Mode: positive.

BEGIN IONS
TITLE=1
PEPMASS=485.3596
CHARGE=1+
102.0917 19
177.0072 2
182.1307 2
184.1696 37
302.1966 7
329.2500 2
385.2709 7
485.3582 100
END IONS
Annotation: Likely formula C26H48N2O6 ([M+H]+, ion C26H49N2O6+). Likely class: Piperidines. (p = 0.98). tR 116 s.
Candidates for C26H48N2O6 [M+H]+, with the chance of each: 0.49 CC1(C)CC(OC(=O)CCC(=O)OC2CC(C)(C)N(CCO)C(C)(C)C2)CC(C)(C)N1CCO; 0.05 CCON1C(C)(C)CC(OC(=O)CCC(=O)OC2CC(C)(C)N(OCC)C(C)(C)C2)CC1(C)C; 0.46 something else
Fragment ions: 485.3582: precursor; 385.2709: C20H37N2O5+ (loss of C6H12O); 302.1966: C15H28NO5+ (loss of C11H21NO); 184.1696: C11H22NO+; 102.0917: C5H12NO+

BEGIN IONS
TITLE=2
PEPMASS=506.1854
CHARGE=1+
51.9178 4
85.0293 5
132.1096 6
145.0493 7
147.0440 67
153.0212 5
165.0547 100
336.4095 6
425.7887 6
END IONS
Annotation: Likely formula C21H28O13 ([M+NH4]+, ion C21H32NO13+). Likely class: Cinnamic acids and derivatives. (p = 0.96). tR 117 s.
Candidates for C21H28O13 [M+NH4]+, with the chance of each: 0.20 O=C(C=Cc1ccc(OC2OC(CO)C(O)C(O)C2O)cc1)OC1OC(CO)C(O)C(O)C1O (in silico); 0.80 something else
Fragment ions: 165.0547: C9H9O3+; 147.0440: C9H7O2+; 145.0493: C6H9O4+; 85.0293: C4H5O2+

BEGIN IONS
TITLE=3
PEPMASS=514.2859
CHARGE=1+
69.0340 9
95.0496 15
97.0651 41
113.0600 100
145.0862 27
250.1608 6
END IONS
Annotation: Likely formula C22H40O12 ([M+NH4]+, ion C22H44NO12+). Likely class: Organooxygen compounds. (p = 0.97). tR 125 s.
Fragment ions: 145.0862: C7H13O3+; 113.0600: C6H9O2+; 97.0651: C6H9O+; 95.0496: C6H7O+; 69.0340: C4H5O+

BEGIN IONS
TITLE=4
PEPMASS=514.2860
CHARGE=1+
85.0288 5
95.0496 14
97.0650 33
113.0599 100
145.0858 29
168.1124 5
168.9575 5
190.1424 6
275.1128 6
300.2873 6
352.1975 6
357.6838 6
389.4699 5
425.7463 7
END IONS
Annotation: Likely formula C22H40O12 ([M+NH4]+, ion C22H44NO12+). Likely class: Organooxygen compounds. (p = 0.94). tR 178 s.
Fragment ions: 352.1975: C15H30NO8+ (loss of C7H14O4); 275.1128: C12H19O7+; 145.0858: C7H13O3+; 113.0599: C6H9O2+; 97.0650: C6H9O+; 95.0496: C6H7O+; 85.0288: C4H5O2+

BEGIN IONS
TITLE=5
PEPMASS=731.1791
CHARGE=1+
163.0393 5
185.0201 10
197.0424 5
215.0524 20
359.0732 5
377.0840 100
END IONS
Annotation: Composition C32H36NaO18+; not identified further. Likely class: Organooxygen compounds. (p = 0.98). tR 196 s.
Fragment ions: 377.0840: C16H18NaO9+; 359.0732: C16H16NaO8+; 215.0524: C7H12NaO6+; 197.0424: C7H10NaO5+; 163.0393: C9H7O3+

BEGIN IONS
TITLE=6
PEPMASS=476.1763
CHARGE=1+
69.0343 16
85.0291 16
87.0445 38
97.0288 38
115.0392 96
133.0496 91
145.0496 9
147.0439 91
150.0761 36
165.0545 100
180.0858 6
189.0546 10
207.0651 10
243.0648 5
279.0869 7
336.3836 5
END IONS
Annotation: Composition C20H30NO12+; not identified further. (p = 1.00). tR 222 s.
Fragment ions: 279.0869: C14H15O6+ (loss of C6H15NO6); 243.0648: C14H11O4+; 207.0651: C11H11O4+; 189.0546: C11H9O3+; 165.0545: C9H9O3+; 150.0761: C5H12NO4+; 147.0439: C9H7O2+; 145.0496: C6H9O4+; 133.0496: C5H9O4+; 115.0392: C5H7O3+; 97.0288: C5H5O2+; 87.0445: C4H7O2+; 85.0291: C4H5O2+; 69.0343: C4H5O+

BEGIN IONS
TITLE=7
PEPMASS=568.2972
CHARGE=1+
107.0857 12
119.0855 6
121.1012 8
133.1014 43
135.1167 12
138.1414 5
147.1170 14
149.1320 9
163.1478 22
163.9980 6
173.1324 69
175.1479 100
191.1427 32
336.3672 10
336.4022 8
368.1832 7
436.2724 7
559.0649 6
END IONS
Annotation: Likely formula C25H42O13 ([M+NH4]+, ion C25H46NO13+). (p = 0.94). tR 227 s.
Fragment ions: 191.1427: C13H19O+; 175.1479: C13H19+; 173.1324: C13H17+; 163.1478: C12H19+; 149.1320: C11H17+; 147.1170: C11H15+; 135.1167: C10H15+; 133.1014: C10H13+; 121.1012: C9H13+; 119.0855: C9H11+; 107.0857: C8H11+

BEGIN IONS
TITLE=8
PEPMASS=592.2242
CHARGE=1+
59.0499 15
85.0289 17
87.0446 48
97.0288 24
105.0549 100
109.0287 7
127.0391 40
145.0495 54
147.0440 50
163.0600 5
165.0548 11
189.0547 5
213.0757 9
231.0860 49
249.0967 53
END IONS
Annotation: Best formula C25H34O15 as [M+NH4]+; not identified further. tR 228 s.
Fragment ions: 249.0967: C10H17O7+; 231.0860: C10H15O6+; 213.0757: C10H13O5+; 189.0547: C11H9O3+; 165.0548: C9H9O3+; 163.0600: C6H11O5+; 147.0440: C9H7O2+; 145.0495: C6H9O4+; 127.0391: C6H7O3+; 109.0287: C6H5O2+; 105.0549: C4H9O3+; 97.0288: C5H5O2+; 87.0446: C4H7O2+; 85.0289: C4H5O2+; 59.0499: C3H7O+

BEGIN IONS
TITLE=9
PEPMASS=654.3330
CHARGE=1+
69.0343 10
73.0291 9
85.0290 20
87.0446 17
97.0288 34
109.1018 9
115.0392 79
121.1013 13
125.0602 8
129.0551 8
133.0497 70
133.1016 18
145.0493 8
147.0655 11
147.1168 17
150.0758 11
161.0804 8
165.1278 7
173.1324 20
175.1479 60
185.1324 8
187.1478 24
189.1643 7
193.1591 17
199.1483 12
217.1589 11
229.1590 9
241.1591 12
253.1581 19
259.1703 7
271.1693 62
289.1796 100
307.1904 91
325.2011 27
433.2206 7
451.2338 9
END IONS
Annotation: Likely formula C29H48O15 ([M+NH4]+, ion C29H52NO15+). (p = 0.97). tR 232 s.
Fragment ions: 325.2011: C18H29O5+; 307.1904: C18H27O4+; 289.1796: C18H25O3+; 271.1693: C18H23O2+; 259.1703: C17H23O2+; 253.1581: C18H21O+; 241.1591: C17H21O+; 229.1590: C16H21O+; 217.1589: C15H21O+; 199.1483: C15H19+; 193.1591: C13H21O+; 189.1643: C14H21+; 187.1478: C14H19+; 185.1324: C14H17+; 175.1479: C13H19+; 173.1324: C13H17+; 165.1278: C11H17O+; 161.0804: C7H13O4+; 150.0758: C5H12NO4+; 147.1168: C11H15+; 147.0655: C6H11O4+; 145.0493: C6H9O4+; 133.1016: C10H13+; 133.0497: C5H9O4+; 129.0551: C6H9O3+; 125.0602: C7H9O2+; 121.1013: C9H13+; 115.0392: C5H7O3+; 109.1018: C8H13+; 97.0288: C5H5O2+; 87.0446: C4H7O2+; 85.0290: C4H5O2+; 73.0291: C3H5O2+; 69.0343: C4H5O+

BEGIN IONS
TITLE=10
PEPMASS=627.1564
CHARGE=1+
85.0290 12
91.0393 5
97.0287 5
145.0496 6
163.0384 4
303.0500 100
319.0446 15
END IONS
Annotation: Likely formula C27H30O17 ([M+H]+, ion C27H31O17+). Likely class: Flavonoids. (p = 0.90). tR 248 s.
Fragment ions: 319.0446: C15H11O8+; 303.0500: C15H11O7+; 163.0384: C9H7O3+; 145.0496: C6H9O4+; 97.0287: C5H5O2+; 91.0393: C3H7O3+; 85.0290: C4H5O2+

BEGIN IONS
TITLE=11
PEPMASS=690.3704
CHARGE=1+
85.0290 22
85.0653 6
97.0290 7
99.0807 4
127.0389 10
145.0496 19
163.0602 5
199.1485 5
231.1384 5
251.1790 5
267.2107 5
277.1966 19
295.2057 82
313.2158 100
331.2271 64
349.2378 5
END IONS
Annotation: Likely formula C33H52O14 ([M+NH4]+, ion C33H56NO14+). Likely class: Steroids and steroid derivatives. (p = 0.98). tR 250 s.
Fragment ions: 349.2378: C21H33O4+; 331.2271: C21H31O3+; 313.2158: C21H29O2+; 295.2057: C21H27O+; 277.1966: C21H25+; 267.2107: C20H27+; 251.1790: C19H23+; 231.1384: C15H19O2+; 199.1485: C15H19+; 163.0602: C6H11O5+; 145.0496: C6H9O4+; 127.0389: C6H7O3+; 99.0807: C6H11O+; 97.0290: C5H5O2+; 85.0653: C5H9O+; 85.0290: C4H5O2+

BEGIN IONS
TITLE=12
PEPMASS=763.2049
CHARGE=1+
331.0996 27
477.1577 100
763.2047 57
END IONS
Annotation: [M+Na]+ of C33H40O19: Clitorin, CC1OC(OCC2OC(Oc3c(-c4ccc(O)cc4)oc4cc(O)cc(O)c4c3=O)C(OC3OC(C)C(O)C(O)C3O)C(O)C2O)C(O)C(O)C1O, or an isomer much like it. Likely class: Flavonoids. (p = 0.97). tR 252 s.
Candidates for C33H40O19 [M+Na]+, with the chance of each: 0.22 Clitorin, CC1OC(OCC2OC(Oc3c(-c4ccc(O)cc4)oc4cc(O)cc(O)c4c3=O)C(OC3OC(C)C(O)C(O)C3O)C(O)C2O)C(O)C(O)C1O; 0.09 CC1OC(OCC2OC(Oc3c(-c4ccc(O)cc4)oc4cc(O)cc(O)c4c3=O)C(O)C(OC3OC(C)C(O)C(O)C3O)C2O)C(O)C(O)C1O; 0.69 something else
Fragment ions: 763.2047: precursor; 477.1577: C18H30NaO13+; 331.0996: C12H20NaO9+

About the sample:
Organism or sample type: Pachypodium horombense
MS platform: Orbitrap Fusion
Material: leaf
Setting: botanical garden, adult live plants
Dataset: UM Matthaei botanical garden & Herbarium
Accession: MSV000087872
